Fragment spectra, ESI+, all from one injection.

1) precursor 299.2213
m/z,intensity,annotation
43.0559,0.09,
57.0704,0.40,C4H9+
71.0863,0.19,C5H11+
81.0699,1.00,C6H9+
85.1025,0.18,
109.0648,0.30,C7H9O+
127.0771,0.19,
155.0695,0.74,C8H11O3+
159.1141,0.05,
Assignment: C17H31O4+; most likely C17H30O4 as [M+H]+. No structure assigned. Elutes at 6345 s.
Structure candidates for C17H30O4 [M+H]+, most likely first: 2-(7-methyloctoxycarbonyl)cyclohexane-1-carboxylic acid, CC(C)CCCCCCOC(=O)C1CCCCC1C(=O)O (in silico) 0.07 | Mono-isononyl-cyclohexane-1,2-dicarboxylate, CCCCC(C)CCCOC(=O)C1CCCCC1C(=O)O 0.05 | not listed 0.88

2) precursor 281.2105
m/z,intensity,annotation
41.0392,0.05,C3H5+
43.0544,0.70,C3H7+
57.0700,0.79,C4H9+
71.0853,1.00,C5H11+
81.0698,0.74,C6H9+
85.1006,0.22,C6H13+
109.0646,0.29,C7H9O+
127.0745,0.13,C7H11O2+
155.0700,0.12,C8H11O3+
Assignment: Composition C17H29O3+; not identified further. Elutes at 6352 s.

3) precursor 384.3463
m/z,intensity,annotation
57.0694,0.53,C4H9+
69.0693,0.19,C5H9+
71.0857,0.33,C5H11+
81.0694,0.14,C6H9+
83.0848,0.52,C6H11+
95.0844,0.36,
111.0812,0.08,C7H11O+
111.1077,0.09,
113.1313,0.13,
123.1167,0.24,C9H15+
125.1295,0.09,
128.1064,0.11,C7H14NO+
135.1168,0.13,C10H15+
139.1102,0.15,
142.1211,0.15,
145.0993,0.10,
149.1337,0.11,C11H17+
153.1225,0.15,
177.1646,0.09,C13H21+
181.1447,0.11,
184.1708,0.09,C11H22NO+
195.1771,0.13,
198.1844,0.19,C12H24NO+
225.1149,0.09,
257.9892,0.09,
303.3037,0.17,C22H39+ (CH7NO3 lost)
321.3132,0.57,C22H41O+ (CH5NO2 lost)
338.3414,1.00,C22H44NO+ (CH2O2 lost)
Assignment: C23H46NO3+; most likely C23H45NO3 as [M+H]+. No structure assigned. Elutes at 6352 s.

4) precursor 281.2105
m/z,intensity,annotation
41.0392,0.04,C3H5+
43.0547,0.65,C3H7+
57.0702,0.88,C4H9+
71.0856,1.00,C5H11+
81.0697,0.81,C6H9+
85.1010,0.42,C6H13+
109.0646,0.26,C7H9O+
127.0750,0.12,C7H11O2+
155.0697,0.12,C8H11O3+
Assignment: Composition C17H29O3+; not identified further. Elutes at 6353 s.

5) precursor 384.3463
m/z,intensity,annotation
57.0702,0.65,C4H9+
59.0486,0.12,C3H7O+
69.0710,0.56,C5H9+
71.0844,0.27,
81.0694,0.40,C6H9+
83.0854,0.50,C6H11+
95.0843,0.11,
97.0643,0.30,C6H9O+
97.1021,0.61,C7H13+
99.0809,0.12,C6H11O+
109.0999,0.14,
111.0798,0.21,C7H11O+
111.1168,0.50,C8H15+
114.0904,0.34,C6H12NO+
121.1024,0.40,C9H13+
125.0967,0.16,C8H13O+
135.1137,0.14,
137.1298,0.14,
151.1478,0.19,C11H19+
156.1035,0.13,
163.1480,0.18,C12H19+
191.1814,0.20,
211.2041,0.25,
212.1986,0.13,
303.3045,0.70,C22H39+ (CH7NO3 lost)
321.3125,0.32,
338.3160,0.14,
338.3429,1.00,C22H44NO+ (CH2O2 lost)
Assignment: C23H46NO3+; most likely C23H45NO3 as [M+H]+. No structure assigned. Elutes at 6354 s.

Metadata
Source: Homo sapiens
Mass spectrometer: 6545 Q-TOF LC/MS
Sample: a blank or control run
Project: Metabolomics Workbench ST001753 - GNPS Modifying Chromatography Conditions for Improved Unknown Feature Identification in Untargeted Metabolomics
